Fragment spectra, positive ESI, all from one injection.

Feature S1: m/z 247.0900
140.0164:12[C6H6NOS+ loss of C7H9N] 154.0322:4 198.1152:5 229.0793:2 230.0872:100[C13H14N2S+•] 247.0900:21[C13H15N2OS+ (precursor)]
Identity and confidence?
Likely formula C13H14N2OS ([M+H]+, ion C13H15N2OS+). tR 4.1 min.

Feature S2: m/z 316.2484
57.0706:6[C4H9+] 73.0289:10[C3H5O2+] 74.0970:100[C4H12N+] 80.0550:4 81.0707:4 89.0602:23 111.0811:7[C7H11O+] 133.0863:4 195.1743:8[C13H23O+ loss of C4H11NO3] 300.2541:7
Best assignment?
Ion formula probably C17H34NO4+. tR 4.1 min.

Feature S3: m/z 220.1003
69.0705:13[C5H9+ loss of C4H9NO3S] 84.9602:25 102.0553:41[C4H8NO2+ loss of C5H10OS] 102.9707:5 112.0760:24[C6H10NO+ loss of C3H8O2S] 128.0530:62[C6H10NS+ loss of C3H8O3] 134.0600:4[C8H8NO+ loss of CH10O2S] 135.0636:6 146.0634:100[C6H12NOS+ loss of C3H6O2] 220.0982:5[C9H18NO3S+ (precursor)]
What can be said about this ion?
Likely formula C9H17NO3S ([M+H]+, ion C9H18NO3S+). tR 4.3 min.

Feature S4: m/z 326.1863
69.0341:4[C4H5O+] 74.0970:7[C4H12N+] 120.0809:62[C8H10N+] 133.0760:21[C8H9N2+ loss of C11H15NO2] 158.0964:6[C11H12N+ loss of C8H12N2O2] 176.1069:3[C11H14NO+ loss of C8H10N2O] 194.1175:23[C11H16NO2+ loss of C8H8N2] 240.1500:3[C15H18N3+ loss of C4H6O2] 308.1756:14[C19H22N3O+ loss of H2O] 326.1860:100[C19H24N3O2+ (precursor)]
Best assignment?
Likely formula C19H23N3O2 ([M+H]+, ion C19H24N3O2+). Likely class: Benzene and substituted derivatives. tR 4.2 min.

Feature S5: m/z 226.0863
72.0450:16[C3H6NO+ loss of C11H6O] 98.0603:3 107.0859:2 134.0601:3[C8H8NO+ loss of C6H4O] 137.0597:5[C8H9O2+ loss of C6H3N] 155.0495:2[C11H7O+ loss of C3H5NO] 180.1380:2 183.0443:20[C12H7O2+ loss of C2H5N] 208.1343:2 226.0862:100[C14H12NO2+ (precursor)]
Which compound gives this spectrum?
The ion is C14H12NO2+. tR 4.3 min.

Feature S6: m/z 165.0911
72.0450:4 105.0702:100[C8H9+ loss of C2H4O2] 108.0811:11 119.0858:2 121.0650:36[C8H9O+ loss of C2H4O] 123.0807:5[C8H11O+ loss of C2H2O] 134.0602:11 147.0805:12[C10H11O+ loss of H2O] 165.0907:37[C10H13O2+ (precursor)]
What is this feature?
The ion is C10H13O2+. tR 4.0 min.

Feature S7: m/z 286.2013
72.0450:25[C3H6NO+] 153.1273:30[C10H17O+ loss of C5H11NO3] 159.1172:23[C12H15+ loss of C3H13NO4] 187.1116:27[C13H15O+ loss of C2H13NO3] 205.1222:51[C13H17O2+ loss of C2H11NO2] 223.1333:26[C13H19O3+ loss of C2H9NO] 241.1436:37[C13H21O4+ loss of C2H7N] 250.1801:30[C15H24NO2+ loss of 2 H2O] 268.1906:100[C15H26NO3+ loss of H2O] 286.2031:78[C15H28NO4+ (precursor)]
Best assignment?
The ion is C15H28NO4+. tR 4.3 min.

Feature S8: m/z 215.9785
92.0499:6[C6H6N+ loss of CO3S2] 106.0291:10[C6H4NO+ loss of CH2O2S2] 124.0217:6[C6H6NS+ loss of CO3S] 134.0060:27[C7H4NS+ loss of H2O3S] 141.9780:4[C5H4NS2+ loss of C2H2O3] 152.0164:30[C7H6NOS+ loss of O2S] 153.9779:10[C6H4NS2+ loss of CH2O3] 162.0120:6 169.9728:28[C6H4NOS2+ loss of CH2O2] 215.9783:100[C7H6NO3S2+ (precursor)]
Best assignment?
C7H5NO3S2, seen as [M+H]+. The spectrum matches 2-Benzothiazolesulfonic acid, O=S(=O)(O)c1nc2ccccc2s1 (MSI level 2). No standard was run, so an isomer is possible. tR 3.9 min.

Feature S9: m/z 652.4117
73.0654:2[C4H9O+] 87.0446:14[C4H7O2+] 89.0602:100[C4H9O2+] 131.0703:3[C6H11O3+] 133.0860:41[C6H13O3+] 177.1122:8[C8H17O4+]
What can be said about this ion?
Formula C28H58O15, ion [M+NH4]+. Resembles HO-PEG14-OH (OCCOCCOCCOCCOCCOCCOCCOCCOCCOCCOCCOCCOCCOCCO) but not peak for peak; possibly an isomer. tR 4.0 min.

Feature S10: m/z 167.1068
79.0548:9[C6H7+ loss of C4H8O2] 81.0705:8[C6H9+ loss of C4H6O2] 84.9602:22 93.0703:24[C7H9+ loss of C3H6O2] 107.0858:100[C8H11+ loss of C2H4O2] 109.0651:20[C7H9O+ loss of C3H6O] 121.1014:47[C9H13+ loss of CH2O2] 125.0962:41[C8H13O+ loss of C2H2O] 149.0960:21[C10H13O+ loss of H2O] 167.1064:23[C10H15O2+ (precursor)]
Best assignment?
The ion is C10H15O2+. tR 4.2 min.

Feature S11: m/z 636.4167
73.0654:2 87.0446:12[C4H7O2+] 89.0602:100[C4H9O2+] 107.0706:3 131.0707:3 133.0860:47[C6H13O3+] 177.1123:10[C8H17O4+]
What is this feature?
Likely formula C28H58O14 ([M+NH4]+, ion C28H62NO14+). tR 3.9 min.
Candidates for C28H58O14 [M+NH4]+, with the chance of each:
CCOCCOCCOCCOCCOCCOCCOCCOCCOCCOCCOCCOCCOCCO, p=0.19
OCCOCCOCCOCCOCCOCCOCCCCOCCOCCOCCOCCOCCOCCO (in silico), p=0.13
other, p=0.68

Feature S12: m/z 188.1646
55.0549:4[C4H7+ loss of C6H15NO2] 72.0450:100[C3H6NO+ loss of C7H16O] 83.0860:5[C6H11+ loss of C4H11NO2] 97.1016:6[C7H13+ loss of C3H9NO2] 114.0916:13[C6H12NO+ loss of C4H10O] 128.1071:5[C7H14NO+ loss of C3H8O] 142.1592:5[C9H20N+ loss of CH2O2] 167.0555:3 170.1540:62[C10H20NO+ loss of H2O] 188.1644:30[C10H22NO2+ (precursor)]
Which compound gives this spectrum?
Likely formula C10H21NO2 ([M+H]+, ion C10H22NO2+). tR 3.9 min.

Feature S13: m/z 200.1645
69.0705:20[C5H9+ loss of C6H13NO2] 72.0450:5[C3H6NO+ loss of C8H16O] 86.0969:82[C5H12N+ loss of C6H10O2] 112.0760:55[C6H10NO+ loss of C5H12O] 128.9509:10 146.9615:8 153.9559:4 182.1184:4 182.1540:100[C11H20NO+ loss of H2O] 200.1644:81[C11H22NO2+ (precursor)]
Which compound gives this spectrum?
Likely formula C11H21NO2 ([M+H]+, ion C11H22NO2+). tR 4.1 min.

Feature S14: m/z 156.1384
55.0549:6[C4H7+ loss of C5H11NO] 69.0705:19[C5H9+ loss of C4H9NO] 72.0450:100[C3H6NO+ loss of C6H12] 100.0762:4[C5H10NO+ loss of C4H8] 102.0917:5[C5H12NO+ loss of C4H6] 112.0760:28[C6H10NO+ loss of C3H8] 114.0916:17[C6H12NO+ loss of C3H6] 128.1071:20[C7H14NO+ loss of C2H4] 132.9785:12 156.1381:54[C9H18NO+ (precursor)]
Which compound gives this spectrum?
The ion is C9H18NO+. Possibly formed in the source. tR 4.1 min.

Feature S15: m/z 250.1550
72.0450:87[C3H6NO+ loss of C10H14N2O] 85.0765:48[C4H9N2+ loss of C9H11NO2] 134.0600:3 177.1023:22[C10H13N2O+ loss of C3H7NO] 193.1337:3 205.0971:100[C11H13N2O2+ loss of C2H7N] 250.1550:25[C13H20N3O2+ (precursor)]
What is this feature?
The ion is C13H20N3O2+. tR 3.9 min.

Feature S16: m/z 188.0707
72.0450:9[C3H6NO+ loss of C8H4O] 117.0575:4 118.0653:3[C8H8N+ loss of C3H2O2] 132.0809:38[C9H10N+ loss of C2O2] 145.0521:4 146.0601:48[C9H8NO+ loss of C2H2O] 160.0757:62[C10H10NO+ loss of CO] 165.0710:5 167.0554:3 188.0706:100[C11H10NO2+ (precursor)]
What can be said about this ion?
The ion is C11H10NO2+. Possibly formed in the source. tR 4.2 min.

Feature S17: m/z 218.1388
69.0705:12[C5H9+ loss of C5H11NO4] 112.0760:64[C6H10NO+ loss of C4H10O3] 130.0863:2 156.1019:100[C8H14NO2+ loss of C2H6O2]
Best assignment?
The ion is C10H20NO4+. tR 4.1 min.

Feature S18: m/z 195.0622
71.0611:8[C3H7N2+ loss of C3H8OS2] 78.9677:13[CH3S2+ loss of C5H12N2O] 89.0602:9 106.9987:100[C3H7S2+ loss of C3H8N2O] 107.0858:7 118.0324:31[C4H8NOS+ loss of C2H7NS] 124.0252:19[C3H10NS2+ loss of C3H5NO] 138.0664:7 147.0587:40[C5H11N2OS+ loss of CH4S] 195.0614:20[C6H15N2OS2+ (precursor)]
What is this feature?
Likely formula C6H14N2OS2 ([M+H]+, ion C6H15N2OS2+). tR 4.0 min.
Candidates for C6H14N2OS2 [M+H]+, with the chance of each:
CSSCCNC(=O)CCN (in silico), p=0.21
other, p=0.79

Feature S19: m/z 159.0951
55.9351:28 69.0705:9[C5H9+ loss of C2H6N2S] 74.0065:7[C2H4NS+ loss of C5H11N] 86.0969:100[C5H12N+ loss of C2H3NS] 128.0529:80[C6H10NS+ loss of CH5N] 128.9509:15 135.9453:7 146.9613:16 153.9558:9 159.0958:16[C7H15N2S+ (precursor)]
What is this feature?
Likely formula C7H14N2S ([M+H]+, ion C7H15N2S+). tR 3.9 min.
Candidates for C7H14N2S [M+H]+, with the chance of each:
N-methylpiperidine-1-carbothioamide, CNC(=S)N1CCCCC1, p=0.46
other, p=0.54

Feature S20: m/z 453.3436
83.0861:7[C6H11+] 100.1125:69[C6H14N+] 182.1541:20[C11H20NO+] 209.1649:47[C12H21N2O+] 210.1489:48[C12H20NO2+] 226.1914:16[C12H24N3O+] 326.2802:11[C18H36N3O2+ loss of C6H9NO2] 336.2279:14 435.3328:44 453.3435:100[C24H45N4O4+ (precursor)]
What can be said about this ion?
The ion is C24H45N4O4+. tR 4.1 min.

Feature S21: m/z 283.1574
62.9906:43[CH3OS+] 74.9906:17[C2H3OS+] 77.0062:24[C2H5OS+] 89.0602:28[C4H9O2+ loss of C8H18O3S] 93.0010:100[C2H5O2S+ loss of C10H22O3] 121.0320:60[C4H9O2S+ loss of C8H18O3] 165.0581:97[C6H13O3S+ loss of C6H14O2] 183.0687:25[C6H15O4S+ loss of C6H12O] 227.0949:41[C8H19O5S+ loss of C4H8] 283.1573:21[C12H27O5S+ (precursor)]
Best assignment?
Likely formula C12H26O5S ([M+H]+, ion C12H27O5S+). tR 4.0 min.
Candidates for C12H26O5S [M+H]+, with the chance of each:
CCCCOCCOCCOCCS(=O)(=O)CC (in silico), p=0.13
other, p=0.87

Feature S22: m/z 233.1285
72.0449:3 98.0606:5[C5H8NO+ loss of C8H9NO] 126.0551:100[C6H8NO2+ loss of C7H9N] 132.0809:5[C9H10N+ loss of C4H7NO2] 146.0601:7[C9H8NO+ loss of C4H9NO] 160.0757:12[C10H10NO+ loss of C3H7NO] 188.0707:93[C11H10NO2+ loss of C2H7N] 218.0679:2
Annotation?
Likely formula C13H16N2O2 ([M+H]+, ion C13H17N2O2+). Likely class: Benzene and substituted derivatives. tR 4.2 min.
Candidates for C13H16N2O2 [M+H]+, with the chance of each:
Cc1ccc(NC(=O)C=CC(=O)N(C)C)cc1 (in silico), p=0.10
other, p=0.90

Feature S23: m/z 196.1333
69.0705:4[C5H9+ loss of C6H9NO2] 86.0969:7[C5H12N+ loss of C6H6O2] 112.0760:15[C6H10NO+ loss of C5H8O] 154.1226:4 168.1382:100[C10H18NO+ loss of CO] 196.1331:36[C11H18NO2+ (precursor)]
What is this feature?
The ion is C11H18NO2+. tR 4.1 min.

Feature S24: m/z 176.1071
72.0450:7[C3H6NO+ loss of C8H8] 106.0655:10[C7H8N+ loss of C4H6O] 118.0649:2[C8H8N+ loss of C3H6O] 130.0651:5[C9H8N+ loss of C2H6O] 155.0488:2 158.0963:13[C11H12N+ loss of H2O] 161.0834:3[C10H11NO+•] 164.0542:5 173.0600:3 176.1068:100[C11H14NO+ (precursor)]
Best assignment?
The ion is C11H14NO+. tR 4.2 min.

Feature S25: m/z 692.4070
69.0341:15[C4H5O+] 83.0497:8[C5H7O+] 87.0445:37[C4H7O2+] 89.0602:100[C4H9O2+] 99.0444:21[C5H7O2+] 111.0443:15[C6H7O2+] 125.0600:5[C7H9O2+] 133.0860:44[C6H13O3+] 155.0704:12[C8H11O3+] 177.1123:7[C8H17O4+]
Annotation?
Likely formula C30H58O16 ([M+NH4]+, ion C30H62NO16+). tR 4.0 min.

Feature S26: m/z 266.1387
110.0604:3 120.0810:3 122.0601:3 178.1224:17[C11H16NO+ loss of C3H4O3] 191.0940:4 192.0654:24[C10H10NO3+ loss of C4H10O] 206.1175:65[C12H16NO2+ loss of C2H4O2] 220.1335:4[C13H18NO2+ loss of CH2O2] 248.1281:100[C14H18NO3+ loss of H2O] 266.1368:8[C14H20NO4+ (precursor)]
Which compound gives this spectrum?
The ion is C14H20NO4+. tR 4.0 min.

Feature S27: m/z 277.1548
72.0449:8[C3H6NO+] 100.0762:16[C5H10NO+ loss of C10H11NO2] 116.0707:10[C5H10NO2+ loss of C10H11NO] 124.0218:3 128.0707:53[C6H10NO2+ loss of C9H11NO] 162.0916:11[C10H12NO+ loss of C5H9NO2] 170.0812:100[C8H12NO3+ loss of C7H9N] 192.0111:7 204.0658:4 235.1697:5
What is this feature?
Likely formula C15H20N2O3 ([M+H]+, ion C15H21N2O3+). tR 4.3 min.

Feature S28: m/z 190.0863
69.0341:9[C4H5O+ loss of C7H7NO] 93.0578:28[C6H7N+•] 94.0656:9[C6H8N+ loss of C5H4O2] 97.0288:100[C5H5O2+ loss of C6H7N] 144.0808:15[C10H10N+ loss of CH2O2] 162.0912:3 167.0555:11 169.0347:5 172.0757:61[C11H10NO+ loss of H2O] 190.0864:33[C11H12NO2+ (precursor)]
Annotation?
Likely formula C11H11NO2 ([M+H]+, ion C11H12NO2+). tR 3.9 min.
Candidates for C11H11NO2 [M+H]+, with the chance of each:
4-(anilinomethyl)-2H-furan-5-one, O=C1OCC=C1CNc1ccccc1, p=0.10
other, p=0.90

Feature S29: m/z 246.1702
55.0550:2 72.0450:6[C3H6NO+ loss of C9H18O3] 128.1071:70[C7H14NO+ loss of C5H10O3] 156.1019:100[C8H14NO2+ loss of C4H10O2] 174.1124:7[C8H16NO3+ loss of C4H8O] 200.1070:9 228.1019:13 228.1588:5
Best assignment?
The ion is C12H24NO4+. tR 4.0 min.

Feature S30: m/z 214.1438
86.0969:8[C5H12N+ loss of C6H8O3] 112.0759:7[C6H10NO+ loss of C5H10O2] 154.1225:3 168.1383:96[C10H18NO+ loss of CH2O2] 186.0914:5 196.1332:100[C11H18NO2+ loss of H2O] 214.1433:9[C11H20NO3+ (precursor)]
Best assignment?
Likely formula C11H19NO3 ([M+H]+, ion C11H20NO3+). tR 4.2 min.
Candidates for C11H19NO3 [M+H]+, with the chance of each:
6-oxo-6-piperidin-1-ylhexanoic acid, O=C(O)CCCCC(=O)N1CCCCC1 (in silico), p=0.10
other, p=0.90

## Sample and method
Acquired on: Q Exactive HF
Preparation in this study: Culture supernatant extracted by solid phase extraction (PPL); untargeted LC-MS/MS on Q Exactive HF.
Extract: solid phase extraction (PPL)
Material: culture supernatant
Study: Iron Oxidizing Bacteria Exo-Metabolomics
